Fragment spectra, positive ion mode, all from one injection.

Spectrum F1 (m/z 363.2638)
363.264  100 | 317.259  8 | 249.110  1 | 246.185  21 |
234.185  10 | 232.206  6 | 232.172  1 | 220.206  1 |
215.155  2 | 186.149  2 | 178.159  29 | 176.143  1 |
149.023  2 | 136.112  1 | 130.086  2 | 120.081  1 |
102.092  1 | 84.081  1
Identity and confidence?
Assigned ions: 317.259 C20H33N2O+, 246.185 C16H24NO+, 234.185 C15H24NO+, 232.206 C16H26N+, 186.149 C10H20NO2+, 178.159 C12H20N+. Ion C21H35N2O3+, likely [M+H]+ of C21H34N2O3; structure open. Likely class: Carboxylic acids and derivatives. Confidence 0.91. tR 3.6 min.

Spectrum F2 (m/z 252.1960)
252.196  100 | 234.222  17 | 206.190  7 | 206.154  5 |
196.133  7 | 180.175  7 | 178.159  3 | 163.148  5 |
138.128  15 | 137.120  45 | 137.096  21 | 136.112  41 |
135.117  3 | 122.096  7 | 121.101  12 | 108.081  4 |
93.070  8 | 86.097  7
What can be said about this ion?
Main product ions: 180.175 C12H22N+, 138.128 C9H16N+, 137.096 C9H13O+, 136.112 C9H14N+, 121.101 C9H13+, 93.070 C7H9+. Composition C15H26NO2+; not identified further. Likely class: Carboxylic acids and derivatives. Confidence 1.00. tR 3.7 min.

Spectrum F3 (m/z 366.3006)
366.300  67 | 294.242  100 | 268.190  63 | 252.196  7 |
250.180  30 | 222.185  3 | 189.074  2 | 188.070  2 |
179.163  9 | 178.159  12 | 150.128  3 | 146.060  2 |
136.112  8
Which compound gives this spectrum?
Fragment formulas: 294.242 C18H32NO2+, 268.190 C15H26NO3+, 252.196 C15H26NO2+, 250.180 C15H24NO2+, 178.159 C12H20N+, 136.112 C9H14N+. Composition C22H40NO3+; not identified further. Confidence 0.99. tR 3.7 min.

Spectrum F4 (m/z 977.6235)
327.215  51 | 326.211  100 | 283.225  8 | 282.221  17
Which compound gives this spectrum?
No confident match or formula. tR 3.8 min.

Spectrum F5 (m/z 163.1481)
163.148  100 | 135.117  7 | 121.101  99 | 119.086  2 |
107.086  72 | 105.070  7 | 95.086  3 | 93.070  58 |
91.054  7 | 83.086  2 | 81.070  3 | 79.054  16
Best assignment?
Assigned ions: 121.101 C9H13+, 107.086 C8H11+. Composition C12H19+; not identified further. May be an in-source fragment. Confidence 1.00. tR 3.8 min.

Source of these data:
Sample origin: Amycolatopsis
MS platform: Q-Exactive
Preparation in this study: Cell culture extracts analysed by LC-MS/MS on a Q-Exactive instrument.
Study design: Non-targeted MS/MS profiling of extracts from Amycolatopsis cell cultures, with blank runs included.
Material: cell culture extract
Method: Q-Exactive LC-MS/MS
Title: Amycolatopsis Extracts
